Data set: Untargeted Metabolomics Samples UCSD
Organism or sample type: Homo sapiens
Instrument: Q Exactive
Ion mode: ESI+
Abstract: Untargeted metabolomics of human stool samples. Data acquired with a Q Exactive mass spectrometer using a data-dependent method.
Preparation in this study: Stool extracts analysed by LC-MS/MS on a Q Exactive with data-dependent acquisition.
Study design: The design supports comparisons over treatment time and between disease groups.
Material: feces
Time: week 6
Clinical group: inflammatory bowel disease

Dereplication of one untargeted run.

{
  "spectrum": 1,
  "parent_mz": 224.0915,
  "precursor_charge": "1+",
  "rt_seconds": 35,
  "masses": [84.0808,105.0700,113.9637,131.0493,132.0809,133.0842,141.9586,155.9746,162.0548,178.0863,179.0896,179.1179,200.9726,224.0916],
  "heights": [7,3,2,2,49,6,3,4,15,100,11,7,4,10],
  "annotation": ["C5H10N+","","","","C9H10N+","","","","C9H8NO2+","C10H12NO2+","","","","precursor"]
}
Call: Likely formula C11H13NO4 ([M+H]+, ion C11H14NO4+). Confidence 0.96.

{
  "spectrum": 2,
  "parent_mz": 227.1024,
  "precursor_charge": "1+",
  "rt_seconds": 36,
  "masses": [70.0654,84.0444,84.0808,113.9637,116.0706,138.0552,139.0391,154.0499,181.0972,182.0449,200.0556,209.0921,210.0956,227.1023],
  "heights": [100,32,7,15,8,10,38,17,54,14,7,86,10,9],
  "annotation": ["C4H8N+","C4H6NO+","C5H10N+","","C5H10NO2+","C7H8NO2+","C7H7O3+","C7H8NO3+","C9H13N2O2+","C8H8NO4+","","C10H13N2O3+","","precursor"]
}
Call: Likely formula C10H14N2O4 ([M+H]+, ion C10H15N2O4+). Class: Carboxylic acids and derivatives. Confidence 0.95.

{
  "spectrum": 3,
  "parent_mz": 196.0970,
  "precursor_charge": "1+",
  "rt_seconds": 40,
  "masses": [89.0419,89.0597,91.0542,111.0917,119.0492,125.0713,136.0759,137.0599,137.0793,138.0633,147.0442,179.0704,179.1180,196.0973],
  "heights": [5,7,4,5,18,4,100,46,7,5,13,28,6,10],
  "annotation": ["","","C7H7+","","C8H7O+","","C8H10NO+","C8H9O2+","","","C9H7O2+","C10H11O3+","","precursor"]
}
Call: Tentative: Tyrosine methyl ester (C10H13NO3, [M+H]+), COC(=O)C(N)Cc1ccc(O)cc1, or a close isomer.

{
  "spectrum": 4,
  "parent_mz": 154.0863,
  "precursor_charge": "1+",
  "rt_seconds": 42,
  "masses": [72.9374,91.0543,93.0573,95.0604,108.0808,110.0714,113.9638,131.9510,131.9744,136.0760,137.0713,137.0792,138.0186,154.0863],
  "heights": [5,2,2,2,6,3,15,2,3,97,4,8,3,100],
  "annotation": ["","","","","C7H10N+","","","","","C8H10NO+","","","","precursor"]
}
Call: Ion formula C8H12NO2+; adduct and structure open. Confidence 1.00.
Possible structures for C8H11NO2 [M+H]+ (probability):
  4-Deoxypyridoxine, Cc1ncc(CO)c(C)c1O, p=6%
  2-(hydroxymethyl)-3,5-dimethyl-3H-pyridin-4-one, CC1=CN=C(CO)C(C)C1=O, p=4%
  other, p=90%

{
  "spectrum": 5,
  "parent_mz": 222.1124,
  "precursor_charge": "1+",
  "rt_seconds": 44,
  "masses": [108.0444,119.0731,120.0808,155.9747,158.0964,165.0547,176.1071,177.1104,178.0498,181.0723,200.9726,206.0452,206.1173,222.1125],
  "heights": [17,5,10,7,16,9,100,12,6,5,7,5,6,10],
  "annotation": ["C6H6NO+","","C8H10N+","","C11H12N+","C9H9O3+","C11H14NO+","","C9H8NO3+","","","","","precursor"]
}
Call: Likely formula C12H15NO3 ([M+H]+, ion C12H16NO3+). Confidence 0.95.
Possible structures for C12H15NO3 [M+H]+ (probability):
  2-(2-oxopropylamino)-3-phenylpropanoic acid, CC(=O)CNC(Cc1ccccc1)C(=O)O, p=10%
  2-(cyclopropylamino)-3-(4-hydroxyphenyl)propanoic acid, O=C(O)C(Cc1ccc(O)cc1)NC1CC1, p=5%
  other, p=85%

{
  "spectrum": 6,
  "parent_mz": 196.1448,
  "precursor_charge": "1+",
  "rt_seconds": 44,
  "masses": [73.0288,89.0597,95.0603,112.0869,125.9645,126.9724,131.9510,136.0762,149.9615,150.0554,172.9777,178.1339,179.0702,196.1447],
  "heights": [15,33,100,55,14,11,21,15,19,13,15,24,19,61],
  "annotation": ["","","C5H7N2+","C5H10N3+","","","","C8H10NO+","","","","C10H16N3+","","precursor"]
}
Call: Likely formula C10H17N3O ([M+H]+, ion C10H18N3O+). Class: Fatty Acyls. Confidence 0.96.

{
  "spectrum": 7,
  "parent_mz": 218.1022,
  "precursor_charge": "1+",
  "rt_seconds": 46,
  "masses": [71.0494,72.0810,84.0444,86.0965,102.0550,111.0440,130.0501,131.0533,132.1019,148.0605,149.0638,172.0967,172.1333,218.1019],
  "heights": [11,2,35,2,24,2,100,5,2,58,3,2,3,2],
  "annotation": ["C4H7O+","","C4H6NO+","","C4H8NO2+","","C5H8NO3+","","","C5H10NO4+","","","","precursor"]
}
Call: Likely formula C9H15NO5 ([M+H]+, ion C9H16NO5+). Confidence 0.99.
Possible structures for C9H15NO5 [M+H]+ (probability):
  2-(butanoylamino)pentanedioic acid, CCCC(=O)NC(CCC(=O)O)C(=O)O, p=44%
  other, p=56%

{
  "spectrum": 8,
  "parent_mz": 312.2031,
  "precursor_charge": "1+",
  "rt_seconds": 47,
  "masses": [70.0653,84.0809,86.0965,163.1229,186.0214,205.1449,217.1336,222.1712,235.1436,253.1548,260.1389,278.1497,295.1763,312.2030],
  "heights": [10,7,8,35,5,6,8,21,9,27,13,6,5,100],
  "annotation": ["C4H8N+","C5H10N+","C5H12N+","C10H15N2+","","C11H17N4+","C13H17N2O+","C11H20N5+","C13H19N2O2+","C13H21N2O3+","","","C14H23N4O3+","precursor"]
}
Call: Level 4: C14H25N5O3 | [M+H]+.

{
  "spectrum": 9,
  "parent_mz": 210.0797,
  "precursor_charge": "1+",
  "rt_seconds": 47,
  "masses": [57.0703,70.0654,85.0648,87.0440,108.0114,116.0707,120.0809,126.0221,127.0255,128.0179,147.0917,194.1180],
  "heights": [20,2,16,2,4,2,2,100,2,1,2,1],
  "annotation": ["C4H9+","","C5H9O+","","","","","C2H8NO3S+","","","",""]
}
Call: Likely formula C7H15NO4S ([M+H]+, ion C7H16NO4S+). Confidence 0.99.

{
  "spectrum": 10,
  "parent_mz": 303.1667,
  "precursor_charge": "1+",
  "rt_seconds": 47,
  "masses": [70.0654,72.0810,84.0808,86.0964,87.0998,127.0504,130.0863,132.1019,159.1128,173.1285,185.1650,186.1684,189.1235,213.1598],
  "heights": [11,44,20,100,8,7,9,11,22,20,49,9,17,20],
  "annotation": ["C4H8N+","C4H10N+","C5H10N+","C5H12N+","","C5H7N2O2+","C6H12NO2+","C6H14NO2+","C7H15N2O2+","C8H17N2O2+","C10H21N2O+","","C8H17N2O3+","C11H21N2O2+"]
}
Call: Likely formula C12H22N4O5 ([M+H]+, ion C12H23N4O5+). Confidence 0.95.
Possible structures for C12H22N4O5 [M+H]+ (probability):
  Asn-Gly-Ile, CCC(C)C(NC(=O)CNC(=O)C(N)CC(N)=O)C(=O)O, p=11%
  Asn-Gly-Leu, CC(C)CC(NC(=O)CNC(=O)C(N)CC(N)=O)C(=O)O, p=6%
  other, p=83%

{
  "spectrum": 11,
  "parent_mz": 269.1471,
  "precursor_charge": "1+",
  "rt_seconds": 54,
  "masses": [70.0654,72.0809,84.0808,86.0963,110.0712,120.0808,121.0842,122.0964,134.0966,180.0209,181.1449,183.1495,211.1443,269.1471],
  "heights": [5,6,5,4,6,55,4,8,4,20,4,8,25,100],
  "annotation": ["C4H8N+","C4H10N+","C5H10N+","C5H12N+","","C8H10N+","","C8H12N+","C9H12N+","","","C10H19N2O+","C11H19N2O2+","precursor"]
}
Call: Likely formula C11H22N2O4 ([M+Na]+, ion C11H22N2NaO4+). This ion alone may not settle the call. Confidence 0.91.

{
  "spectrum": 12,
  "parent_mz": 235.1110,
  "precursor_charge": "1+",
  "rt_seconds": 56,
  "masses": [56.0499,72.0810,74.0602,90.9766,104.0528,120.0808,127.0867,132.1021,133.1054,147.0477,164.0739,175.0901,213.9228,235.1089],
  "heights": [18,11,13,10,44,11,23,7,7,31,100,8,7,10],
  "annotation": ["C3H6N+","C4H10N+","C3H8NO+","","C4H10NS+","C8H10N+","C6H11N2O+","C6H14NO2+","C7H17S+","C6H11O2S+","C6H14NO2S+","C7H15N2OS+","","precursor"]
}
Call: Likely formula C9H18N2O3S ([M+H]+, ion C9H19N2O3S+). Class: Carboxylic acids and derivatives. Confidence 0.98.
Possible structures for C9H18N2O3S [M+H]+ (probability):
  COC(=O)C(CCSC)NC(=O)C(C)N (in silico), p=12%
  other, p=88%
